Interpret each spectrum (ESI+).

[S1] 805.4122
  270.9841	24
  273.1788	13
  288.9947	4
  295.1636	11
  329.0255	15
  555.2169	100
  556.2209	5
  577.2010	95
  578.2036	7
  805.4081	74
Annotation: Unassigned. RT 13.6 min.

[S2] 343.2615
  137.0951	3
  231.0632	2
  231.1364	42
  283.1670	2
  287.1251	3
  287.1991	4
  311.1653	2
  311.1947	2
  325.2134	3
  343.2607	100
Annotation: The ion is C23H35O2+. RT 9.7 min.
Peak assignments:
137.0951 = C9H13O+
231.1364 = C15H19O2+
287.1991 = C19H27O2+ (C4H8 lost)
343.2607 = precursor

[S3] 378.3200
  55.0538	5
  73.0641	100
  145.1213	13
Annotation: The ion is C20H44NO5+. RT 9.4 min.
Peak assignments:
55.0538 = C4H7+
73.0641 = C4H9O+
145.1213 = C8H17O2+
Possible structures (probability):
1,6,11,16,21-pentaoxacyclopentacosane, C1CCOCCCCOCCCCOCCCCOCCCCOC1 as [M+NH4]+ 0.49
4-[4-[4-[4-(4-aminobutoxy)butoxy]butoxy]butoxy]butan-1-ol, NCCCCOCCCCOCCCCOCCCCOCCCCO as [M+H]+ 0.06
something else 0.45

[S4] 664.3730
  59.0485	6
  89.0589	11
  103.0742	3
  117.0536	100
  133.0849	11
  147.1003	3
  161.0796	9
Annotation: Ion C28H58NO16+, likely [M+NH4]+ of C28H54O16; structure open. Class: Carboxylic acids and derivatives. RT 5.5 min.
Peak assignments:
59.0485 = C3H7O+
89.0589 = C4H9O2+
117.0536 = C5H9O3+
133.0849 = C6H13O3+
161.0796 = C7H13O4+
Possible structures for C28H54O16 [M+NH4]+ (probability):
COC(=O)COCCOCCOCCOCCOCCOCCOCCOCCOCCOCCOCCOCC(=O)OC 0.46
O=C(O)CCOCCOCCOCCOCCOCCOCCOCCOCCOCCOCCOCCOCCC(=O)O 0.20
something else 0.34

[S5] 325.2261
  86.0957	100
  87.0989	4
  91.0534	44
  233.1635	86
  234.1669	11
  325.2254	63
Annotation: The ion is C21H29N2O+. Class: Carboxylic acids and derivatives. RT 5.6 min.
Peak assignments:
86.0957 = C5H12N+
91.0534 = C7H7+
233.1635 = C14H21N2O+ (C7H8 lost)
325.2254 = precursor

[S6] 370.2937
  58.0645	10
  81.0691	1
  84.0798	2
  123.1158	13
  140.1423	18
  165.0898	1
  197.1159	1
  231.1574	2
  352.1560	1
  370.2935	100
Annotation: The ion is C21H40NO4+. Class: Fatty Acyls. RT 6.1 min.
Peak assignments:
58.0645 = C3H8N+
81.0691 = C6H9+
84.0798 = C5H10N+
123.1158 = C9H15+
140.1423 = C9H18N+
165.0898 = C10H13O2+
197.1159 = C11H17O3+
231.1574 = C12H23O4+
370.2935 = precursor

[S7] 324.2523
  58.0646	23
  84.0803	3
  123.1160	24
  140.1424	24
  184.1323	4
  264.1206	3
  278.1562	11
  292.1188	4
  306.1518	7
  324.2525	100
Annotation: The ion is C19H34NO3+. Another ion of the same compound would help confirm this. RT 5.3 min.
Peak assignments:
58.0646 = C3H8N+
84.0803 = C5H10N+
123.1160 = C9H15+
140.1424 = C9H18N+
184.1323 = C10H18NO2+
324.2525 = precursor

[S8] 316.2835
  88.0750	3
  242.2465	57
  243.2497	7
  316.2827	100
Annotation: The ion is C18H38NO3+. RT 8.0 min.
Peak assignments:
88.0750 = C4H10NO+
242.2465 = C15H32NO+ (C3H6O2 lost)
316.2827 = precursor

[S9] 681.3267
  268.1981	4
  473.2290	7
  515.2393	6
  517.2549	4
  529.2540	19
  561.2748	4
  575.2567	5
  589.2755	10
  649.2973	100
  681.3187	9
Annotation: Ion C39H45N4O7+, likely [M+H]+ of C39H44N4O7; structure open. Class: Tetrapyrroles and derivatives. RT 11.1 min.
Peak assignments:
529.2540 = C33H37O6+
589.2755 = C36H37N4O4+ (C3H8O3 lost)
649.2973 = C38H41N4O6+ (CH4O lost)
681.3187 = precursor

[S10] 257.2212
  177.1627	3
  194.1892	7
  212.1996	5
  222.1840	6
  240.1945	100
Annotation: The ion is C14H29N2O2+. Class: Fatty Acyls. RT 6.1 min.
Peak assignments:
194.1892 = C13H24N+ (CH5NO2 lost)
212.1996 = C13H26NO+ (CH3NO lost)
222.1840 = C14H24NO+ (H2O + NH3 lost)
240.1945 = C14H26NO2+ (NH3 lost)
Possible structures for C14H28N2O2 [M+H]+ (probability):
tetradecanediamide, NC(=O)CCCCCCCCCCCCC(N)=O 0.24
something else 0.76

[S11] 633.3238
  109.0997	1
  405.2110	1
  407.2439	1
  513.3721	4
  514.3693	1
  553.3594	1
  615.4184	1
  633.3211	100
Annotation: Unassigned. RT 11.5 min.

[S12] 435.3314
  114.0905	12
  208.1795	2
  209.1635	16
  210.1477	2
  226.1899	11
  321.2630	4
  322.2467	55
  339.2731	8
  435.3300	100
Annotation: Tentative composition C24H43N4O3+. RT 3.9 min.
Peak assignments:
114.0905 = C6H12NO+
208.1795 = C12H22N3+
209.1635 = C12H21N2O+
226.1899 = C12H24N3O+
321.2630 = C18H33N4O+
322.2467 = C18H32N3O2+
339.2731 = C18H35N4O2+ (C6H8O lost)
435.3300 = precursor

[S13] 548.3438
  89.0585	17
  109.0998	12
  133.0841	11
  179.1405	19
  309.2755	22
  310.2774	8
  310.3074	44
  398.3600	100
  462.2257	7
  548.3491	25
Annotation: Unknown. RT 10.9 min.

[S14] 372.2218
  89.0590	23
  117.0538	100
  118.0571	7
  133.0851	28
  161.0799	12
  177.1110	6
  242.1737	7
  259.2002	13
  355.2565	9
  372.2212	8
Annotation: Ion C15H34NO9+, likely [M+NH4]+ of C15H30O9; structure open. Class: Carboxylic acids and derivatives. RT 3.7 min.
Peak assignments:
89.0590 = C4H9O2+
117.0538 = C5H9O3+
133.0851 = C6H13O3+
161.0799 = C7H13O4+
177.1110 = C8H17O4+
242.1737 = C13H24NO3+
372.2212 = precursor
Possible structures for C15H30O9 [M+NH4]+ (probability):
COC(=O)COCCOCCOCCOCCOCCOCCO 0.46
O=C(O)CCOCCOCCOCCOCCOCCOCCO 0.22
something else 0.32

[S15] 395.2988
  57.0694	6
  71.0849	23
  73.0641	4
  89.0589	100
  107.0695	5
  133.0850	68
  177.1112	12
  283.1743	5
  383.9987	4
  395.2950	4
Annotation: Ion C20H43O7+, likely [M+H]+ of C20H42O7; structure open. Class: Organooxygen compounds. RT 8.6 min.
Peak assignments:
57.0694 = C4H9+
71.0849 = C5H11+
89.0589 = C4H9O2+
107.0695 = C4H11O3+
133.0850 = C6H13O3+
177.1112 = C8H17O4+
395.2950 = precursor
Possible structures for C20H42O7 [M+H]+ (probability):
CCCCCCCCOCCOCCOCCOCCOCCOCCO 0.46
something else 0.54

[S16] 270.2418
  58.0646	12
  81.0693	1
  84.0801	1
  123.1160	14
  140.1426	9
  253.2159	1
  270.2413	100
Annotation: Ion C16H32NO2+, likely [M+H]+ of C16H31NO2; structure open. RT 6.3 min.
Peak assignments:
58.0646 = C3H8N+
81.0693 = C6H9+
84.0801 = C5H10N+
123.1160 = C9H15+
140.1426 = C9H18N+
270.2413 = precursor
Possible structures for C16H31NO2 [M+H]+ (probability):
heptanoic acid (2,2,6,6-tetramethyl-4-piperidinyl) ester, CCCCCCC(=O)OC1CC(C)(C)NC(C)(C)C1 0.48
something else 0.52

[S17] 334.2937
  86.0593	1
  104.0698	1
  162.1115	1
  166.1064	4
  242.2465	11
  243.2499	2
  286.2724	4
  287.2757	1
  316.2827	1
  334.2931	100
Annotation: Ion C18H40NO4+, likely [M+H]+ of C18H39NO4; structure open. Class: Organonitrogen compounds. RT 7.5 min.
Peak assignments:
86.0593 = C4H8NO+
104.0698 = C4H10NO2+
162.1115 = C7H16NO3+
166.1064 = C6H16NO4+
242.2465 = C15H32NO+ (C3H8O3 lost)
286.2724 = C17H36NO2+ (CH4O2 lost)
316.2827 = C18H38NO3+ (H2O lost)
334.2931 = precursor
Possible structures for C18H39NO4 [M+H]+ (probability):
CCCCCCCCCCCC[N+]([O-])(CCO)CCOCCO (in silico) 0.12
3-[2,3-dihydroxypropyl(dodecyl)amino]propane-1,2-diol, CCCCCCCCCCCCN(CC(O)CO)CC(O)CO 0.11
something else 0.77

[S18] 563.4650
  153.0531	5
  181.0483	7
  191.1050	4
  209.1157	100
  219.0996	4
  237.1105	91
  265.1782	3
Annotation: The ion is C35H63O5+. RT 13.9 min.
Peak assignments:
153.0531 = C8H9O3+
181.0483 = C9H9O4+
191.1050 = C12H15O2+
209.1157 = C12H17O3+
219.0996 = C13H15O3+
237.1105 = C13H17O4+

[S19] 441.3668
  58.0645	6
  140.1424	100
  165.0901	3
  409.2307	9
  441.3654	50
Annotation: Ion C25H49N2O4+, likely [M+H]+ of C25H48N2O4; structure open. RT 5.8 min.
Peak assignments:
58.0645 = C3H8N+
140.1424 = C9H18N+
441.3654 = precursor

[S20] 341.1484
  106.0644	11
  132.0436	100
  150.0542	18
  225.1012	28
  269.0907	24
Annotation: The ion is C19H21N2O4+. RT 7.0 min.
Peak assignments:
106.0644 = C7H8N+
132.0436 = C8H6NO+
150.0542 = C8H8NO2+
225.1012 = C14H13N2O+
269.0907 = C15H13N2O3+ (C4H8O lost)

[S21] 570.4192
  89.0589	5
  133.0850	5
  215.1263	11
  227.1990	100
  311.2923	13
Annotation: Ion C28H60NO10+, likely [M+NH4]+ of C28H56O10; structure open. Class: Fatty Acyls. RT 9.8 min.
Peak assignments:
89.0589 = C4H9O2+
133.0850 = C6H13O3+
215.1263 = C11H19O4+
227.1990 = C14H27O2+
311.2923 = C20H39O2+
Possible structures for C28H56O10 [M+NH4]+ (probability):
CCCCCCCCCCCC(=O)OCCOCCOCCOCCOCCOCCOCCOCCO 0.46
something else 0.54

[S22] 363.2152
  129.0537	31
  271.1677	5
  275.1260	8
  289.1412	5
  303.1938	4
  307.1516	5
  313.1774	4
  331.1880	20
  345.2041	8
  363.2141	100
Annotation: Ion C21H31O5+, likely [M+H]+ of C21H30O5; structure open. RT 8.4 min.
Peak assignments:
129.0537 = C6H9O3+
271.1677 = C18H23O2+ (C3H8O3 lost)
275.1260 = C16H19O4+ (C5H12O lost)
289.1412 = C17H21O4+ (C4H10O lost)
303.1938 = C19H27O3+ (C2H4O2 lost)
307.1516 = C17H23O5+ (C4H8 lost)
313.1774 = C20H25O3+ (CH6O2 lost)
331.1880 = C20H27O4+ (CH4O lost)
345.2041 = C21H29O4+ (H2O lost)
363.2141 = precursor

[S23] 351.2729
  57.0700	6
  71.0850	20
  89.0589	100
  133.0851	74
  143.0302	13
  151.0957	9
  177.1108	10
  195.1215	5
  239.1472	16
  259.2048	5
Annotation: Ion C18H39O6+, likely [M+H]+ of C18H38O6; structure open. Class: Organooxygen compounds. RT 8.5 min.
Peak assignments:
57.0700 = C4H9+
71.0850 = C5H11+
89.0589 = C4H9O2+
133.0851 = C6H13O3+
151.0957 = C6H15O4+
177.1108 = C8H17O4+
195.1215 = C8H19O5+
239.1472 = C10H23O6+
Possible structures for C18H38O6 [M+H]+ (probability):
3,6,9,12,15-Pentaoxatricosan-1-ol, CCCCCCCCOCCOCCOCCOCCOCCO 0.50
CCCCCC(CC)OCCOCCOCCOCCOCCO 0.04
something else 0.46

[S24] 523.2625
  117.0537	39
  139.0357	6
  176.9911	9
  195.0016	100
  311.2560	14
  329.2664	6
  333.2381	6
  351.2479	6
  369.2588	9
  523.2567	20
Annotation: Ion C22H45NaO10P+, likely [M+Na]+ of C22H45O10P; structure open. Class: Glycerophospholipids. RT 8.9 min.
Peak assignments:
117.0537 = C5H9O3+
139.0357 = C5H8NaO3+
176.9911 = C3H7NaO5P+
195.0016 = C3H9NaO6P+
311.2560 = C19H35O3+
329.2664 = C19H37O4+
351.2479 = C19H36NaO4+
369.2588 = C19H38NaO5+
523.2567 = precursor

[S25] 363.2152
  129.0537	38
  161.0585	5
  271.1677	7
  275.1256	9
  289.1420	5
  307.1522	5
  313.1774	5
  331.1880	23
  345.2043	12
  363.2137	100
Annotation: Ion C21H31O5+, likely [M+H]+ of C21H30O5; structure open. RT 8.0 min.
Peak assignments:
129.0537 = C6H9O3+
161.0585 = C10H9O2+
271.1677 = C18H23O2+ (C3H8O3 lost)
275.1256 = C16H19O4+ (C5H12O lost)
289.1420 = C17H21O4+ (C4H10O lost)
307.1522 = C17H23O5+ (C4H8 lost)
313.1774 = C20H25O3+ (CH6O2 lost)
331.1880 = C20H27O4+ (CH4O lost)
345.2043 = C21H29O4+ (H2O lost)
363.2137 = precursor

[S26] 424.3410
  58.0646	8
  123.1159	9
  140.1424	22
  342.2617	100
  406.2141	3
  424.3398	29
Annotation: The ion is C25H46NO4+. Class: Fatty Acyls. RT 5.3 min.
Peak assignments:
58.0646 = C3H8N+
123.1159 = C9H15+
140.1424 = C9H18N+
342.2617 = C19H36NO4+ (C6H10 lost)
424.3398 = precursor

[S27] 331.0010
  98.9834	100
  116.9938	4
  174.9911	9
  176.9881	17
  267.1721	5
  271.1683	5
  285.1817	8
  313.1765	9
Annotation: Unassigned. RT 8.1 min.

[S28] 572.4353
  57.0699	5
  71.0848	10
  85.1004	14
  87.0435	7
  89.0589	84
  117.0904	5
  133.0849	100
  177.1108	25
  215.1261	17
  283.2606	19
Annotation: Ion C28H62NO10+, likely [M+NH4]+ of C28H58O10; structure open. Class: Organooxygen compounds. RT 9.4 min.
Peak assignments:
57.0699 = C4H9+
71.0848 = C5H11+
85.1004 = C6H13+
87.0435 = C4H7O2+
89.0589 = C4H9O2+
117.0904 = C6H13O2+
133.0849 = C6H13O3+
177.1108 = C8H17O4+
215.1261 = C11H19O4+
283.2606 = C18H35O2+
Possible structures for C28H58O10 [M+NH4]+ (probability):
CCCCCCCCCCOCCOCCOCCOCCOCCOCCOCCOCCOCCO 0.49
CC(C)CCCCCCCOCCOCCOCCOCCOCCOCCOCCOCCOCCO 0.04
something else 0.47

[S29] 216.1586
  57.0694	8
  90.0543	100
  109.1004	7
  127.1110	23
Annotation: Ion C11H22NO3+, likely [M+H]+ of C11H21NO3; structure open. Class: Carboxylic acids and derivatives. RT 7.0 min.
Peak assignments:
57.0694 = C4H9+
90.0543 = C3H8NO2+
109.1004 = C8H13+
127.1110 = C8H15O+ (C3H7NO2 lost)
Possible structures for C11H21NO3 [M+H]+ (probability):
Ala-C8:0, CCCCCCCC(=O)NC(C)C(=O)O 0.30
something else 0.70

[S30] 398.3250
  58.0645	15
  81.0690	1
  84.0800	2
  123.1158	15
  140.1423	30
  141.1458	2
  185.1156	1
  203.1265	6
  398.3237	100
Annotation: The ion is C23H44NO4+. Class: Fatty Acyls. RT 8.0 min.
Peak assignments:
58.0645 = C3H8N+
81.0690 = C6H9+
84.0800 = C5H10N+
123.1158 = C9H15+
140.1423 = C9H18N+
203.1265 = C10H19O4+
398.3237 = precursor

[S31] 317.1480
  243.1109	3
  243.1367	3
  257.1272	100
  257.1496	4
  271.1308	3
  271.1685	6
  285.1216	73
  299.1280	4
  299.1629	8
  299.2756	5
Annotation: Ion C17H21N2O4+, likely [M+H]+ of C17H20N2O4; structure open. RT 6.2 min.
Peak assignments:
257.1272 = C15H17N2O2+ (C2H4O2 lost)
285.1216 = C16H17N2O3+ (CH4O lost)
Possible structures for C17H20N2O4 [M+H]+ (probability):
C=CC1=C(C)C(=CC2=C(C)C(CCC(=O)OC)C(=O)N2)NC1=O (in silico) 0.14
CCC1=C(C=C2NC(=O)C(C=CC(=O)OC)=C2C)NC(=O)C1C (in silico) 0.04
something else 0.82

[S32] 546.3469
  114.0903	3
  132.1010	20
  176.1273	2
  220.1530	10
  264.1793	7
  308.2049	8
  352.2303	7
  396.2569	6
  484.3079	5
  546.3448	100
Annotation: Ion C24H52NO12+, likely [M+H]+ of C24H51NO12; structure open. RT 3.2 min.
Peak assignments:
114.0903 = C6H12NO+
132.1010 = C6H14NO2+
176.1273 = C8H18NO3+
220.1530 = C10H22NO4+
264.1793 = C12H26NO5+
308.2049 = C14H30NO6+
352.2303 = C16H34NO7+
396.2569 = C18H38NO8+
484.3079 = C22H46NO10+ (C2H6O2 lost)
546.3448 = precursor

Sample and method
Source given for the study: environmental samples
MS platform: LTQ Orbitrap Elite
This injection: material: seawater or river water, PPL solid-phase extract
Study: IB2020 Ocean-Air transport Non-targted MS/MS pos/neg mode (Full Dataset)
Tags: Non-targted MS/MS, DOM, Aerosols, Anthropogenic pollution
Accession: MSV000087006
